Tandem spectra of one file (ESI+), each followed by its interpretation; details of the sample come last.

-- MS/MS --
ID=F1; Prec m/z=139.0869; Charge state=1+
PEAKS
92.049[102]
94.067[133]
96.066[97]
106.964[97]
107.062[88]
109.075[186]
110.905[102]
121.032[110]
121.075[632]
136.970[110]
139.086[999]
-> Ion C7H11N2O+, likely [M+H]+ of C7H10N2O; structure open. tR 780 s.
Chance of each structure for C7H10N2O [M+H]+: [2-(methylamino)-3-pyridinyl]methanol, CNc1ncccc1CO (0.17); (4-amino-5-methyl-3-pyridinyl)methanol, Cc1cncc(CO)c1N (0.11); [3-(methylamino)-2-pyridinyl]methanol, CNc1cccnc1CO (0.03); none of these (0.69)
Peak assignments: 92.049 = C6H6N+ (loss of CH5NO); 94.067 = C6H8N+ (loss of CH3NO); 107.062 = C6H7N2+ (loss of CH4O); 109.075 = C6H9N2+ (loss of CH2O); 121.075 = C7H9N2+ (loss of H2O); 139.086 = precursor

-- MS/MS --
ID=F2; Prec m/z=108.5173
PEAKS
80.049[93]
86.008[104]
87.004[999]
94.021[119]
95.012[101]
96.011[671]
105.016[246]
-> Unassigned. tR 690 s.

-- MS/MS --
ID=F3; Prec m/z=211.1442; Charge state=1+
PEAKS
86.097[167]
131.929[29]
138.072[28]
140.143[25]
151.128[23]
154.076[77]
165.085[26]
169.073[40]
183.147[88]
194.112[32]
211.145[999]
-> Ion C11H19N2O2+, likely [M+H]+ of C11H18N2O2; structure open. Class: Carboxylic acids and derivatives. tR 713 s.
Chance of each structure for C11H18N2O2 [M+H]+: Cyclo(proline-leucine), CC(C)CC1NC(=O)C2CCCN2C1=O (0.36); none of these (0.64)
Peak assignments: 86.097 = C5H12N+; 140.143 = C9H18N+ (loss of C2HNO2); 183.147 = C10H19N2O+ (loss of CO); 211.145 = precursor

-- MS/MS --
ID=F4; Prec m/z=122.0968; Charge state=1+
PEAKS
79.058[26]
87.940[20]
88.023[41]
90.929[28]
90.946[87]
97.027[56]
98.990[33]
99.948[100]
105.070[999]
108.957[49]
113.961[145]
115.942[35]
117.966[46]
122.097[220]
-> The ion is C8H12N+. Class: Benzene and substituted derivatives. tR 762 s.
Peak assignments: 105.070 = C8H9+ (loss of NH3); 122.097 = precursor

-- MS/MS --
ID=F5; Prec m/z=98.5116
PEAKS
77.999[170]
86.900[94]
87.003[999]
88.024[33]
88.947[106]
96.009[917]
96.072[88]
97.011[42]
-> Unknown. tR 750 s.

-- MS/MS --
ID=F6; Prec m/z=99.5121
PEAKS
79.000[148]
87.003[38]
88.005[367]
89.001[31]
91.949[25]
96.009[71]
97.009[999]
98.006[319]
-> No confident match or formula. tR 726 s.

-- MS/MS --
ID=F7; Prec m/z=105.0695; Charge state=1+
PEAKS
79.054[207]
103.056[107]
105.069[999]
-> The ion is C8H9+. tR 774 s.
Chance of each structure for C8H10O [M+H-H2O]+: 1-Phenylethanol, CC(O)c1ccccc1 (0.25); 1-ethenylcyclohexa-2,4-dien-1-ol, C=CC1(O)C=CC=CC1 (0.04); none of these (0.71)
Peak assignments: 79.054 = C6H7+ (loss of C2H2); 105.069 = precursor

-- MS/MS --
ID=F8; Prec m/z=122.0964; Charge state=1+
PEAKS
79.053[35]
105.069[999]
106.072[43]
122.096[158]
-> The ion is C8H12N+. Class: Benzene and substituted derivatives. tR 706 s.
Peak assignments: 105.069 = C8H9+ (loss of NH3); 122.096 = precursor

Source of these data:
Species named by the depositors: Escherichia coli
Acquired on: maXis 4G
Medium: tryptic soy broth
Material: culture supernatant
Extract: solid-phase extraction, methanol eluate
Project: AMG Bloom Attack
Repository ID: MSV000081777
